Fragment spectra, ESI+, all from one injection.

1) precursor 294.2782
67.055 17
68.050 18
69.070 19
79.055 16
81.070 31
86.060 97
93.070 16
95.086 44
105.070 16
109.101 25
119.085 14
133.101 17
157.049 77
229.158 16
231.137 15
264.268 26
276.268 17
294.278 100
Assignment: Peaks explained: 264.268 C18H34N+, 109.101 C8H13+, 95.086 C7H11+, 86.060 C4H8NO+, 81.070 C6H9+, 69.070 C5H9+. Composition C19H36NO+; not identified further. RT = 8.2 min

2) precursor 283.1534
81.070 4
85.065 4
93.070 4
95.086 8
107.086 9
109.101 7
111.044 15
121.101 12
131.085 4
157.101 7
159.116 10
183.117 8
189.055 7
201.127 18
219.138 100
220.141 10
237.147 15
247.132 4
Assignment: C15H23O5+; most likely C15H22O5 as [M+H]+. No structure assigned. RT = 8.2 min

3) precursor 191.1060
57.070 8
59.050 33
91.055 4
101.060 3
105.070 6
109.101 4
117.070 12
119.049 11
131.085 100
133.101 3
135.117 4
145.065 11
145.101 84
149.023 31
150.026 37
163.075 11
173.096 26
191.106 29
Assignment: Peaks explained: 173.096 C12H13O+, 163.075 C10H11O2+, 145.101 C11H13+, 131.085 C10H11+, 117.070 C9H9+, 59.050 C3H7O+. Composition C12H15O2+; not identified further. RT = 8.2 min

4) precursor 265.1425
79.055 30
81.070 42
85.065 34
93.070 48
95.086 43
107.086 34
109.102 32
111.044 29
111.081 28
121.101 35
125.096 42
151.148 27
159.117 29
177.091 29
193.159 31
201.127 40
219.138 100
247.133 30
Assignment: Assigned ions: 219.138 C14H19O2+, 95.086 C7H11+, 93.070 C7H9+. Composition C15H21O4+; not identified further. RT = 8.2 min

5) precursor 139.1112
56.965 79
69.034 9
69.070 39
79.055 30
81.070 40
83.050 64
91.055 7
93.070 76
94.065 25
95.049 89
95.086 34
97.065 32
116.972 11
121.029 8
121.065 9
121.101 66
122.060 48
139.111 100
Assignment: Composition C9H15O+; not identified further. RT = 8.2 min

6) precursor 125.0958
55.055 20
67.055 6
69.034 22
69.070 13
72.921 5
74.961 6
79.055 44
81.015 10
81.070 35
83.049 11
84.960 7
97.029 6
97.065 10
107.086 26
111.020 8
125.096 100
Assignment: Fragments: 107.086 C8H11+, 81.070 C6H9+, 79.055 C6H7+. Composition C8H13O+; not identified further. RT = 8.2 min

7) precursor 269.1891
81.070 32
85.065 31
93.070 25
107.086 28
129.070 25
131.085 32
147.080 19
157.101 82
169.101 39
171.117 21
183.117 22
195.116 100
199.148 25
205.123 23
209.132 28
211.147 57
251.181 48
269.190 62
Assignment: Assigned ions: 211.147 C16H19+, 195.116 C15H15+, 169.101 C13H13+, 157.101 C12H13+. Composition C19H25O+; not identified further. RT = 8.2 min

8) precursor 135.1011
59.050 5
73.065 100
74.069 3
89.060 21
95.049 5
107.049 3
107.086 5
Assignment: Main product ions: 89.060 C4H9O2+, 73.065 C4H9O+. Composition C6H15O3+; not identified further. Class: Organooxygen compounds. RT = 8.2 min

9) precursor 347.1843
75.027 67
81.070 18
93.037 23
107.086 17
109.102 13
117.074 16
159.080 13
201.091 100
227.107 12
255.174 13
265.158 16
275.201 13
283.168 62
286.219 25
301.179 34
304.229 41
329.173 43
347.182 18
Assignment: Fragments: 283.168 C19H23O2+, 201.091 C13H13O2+. C20H27O5+; most likely C20H26O5 as [M+H]+. No structure assigned. Class: Prenol lipids. RT = 8.2 min.
Ranked candidates for C20H26O5 [M+H]+: CC(O)(CO)c1ccc2c(c1)C(=O)CC1C(C)(C(=O)O)CCCC21C (0.10) | other (0.90)

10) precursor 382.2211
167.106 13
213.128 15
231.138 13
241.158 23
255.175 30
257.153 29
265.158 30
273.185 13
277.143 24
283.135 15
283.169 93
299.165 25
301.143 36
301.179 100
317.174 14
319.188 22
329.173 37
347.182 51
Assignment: Assigned ions: 301.179 C19H25O3+, 301.143 C18H21O4+, 283.169 C19H23O2+. C20H32NO6+; most likely C20H28O6 as [M+NH4]+. No structure assigned. RT = 8.3 min

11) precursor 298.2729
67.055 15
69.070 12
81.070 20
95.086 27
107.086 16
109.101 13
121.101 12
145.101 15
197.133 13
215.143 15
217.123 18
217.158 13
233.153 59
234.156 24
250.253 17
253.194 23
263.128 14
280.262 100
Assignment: Assigned ions: 280.262 C18H34NO+, 95.086 C7H11+. Composition C18H36NO2+; not identified further. RT = 8.3 min

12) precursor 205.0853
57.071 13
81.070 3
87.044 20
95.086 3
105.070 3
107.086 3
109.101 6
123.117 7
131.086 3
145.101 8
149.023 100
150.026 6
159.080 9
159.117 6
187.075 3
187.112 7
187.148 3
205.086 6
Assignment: Fragment formulas: 159.080 C11H11O+, 149.023 C8H5O3+, 87.044 C4H7O2+, 57.071 C4H9+. Composition C12H13O3+; not identified further. RT = 8.3 min

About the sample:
Listed for the study as a whole: Bacteria, Fungi
Instrument: Q Exactive Plus
Setting: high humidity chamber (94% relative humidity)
Material: building material coupon swab
Data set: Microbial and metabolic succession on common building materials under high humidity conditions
Tags: metabolomics, built environment
MassIVE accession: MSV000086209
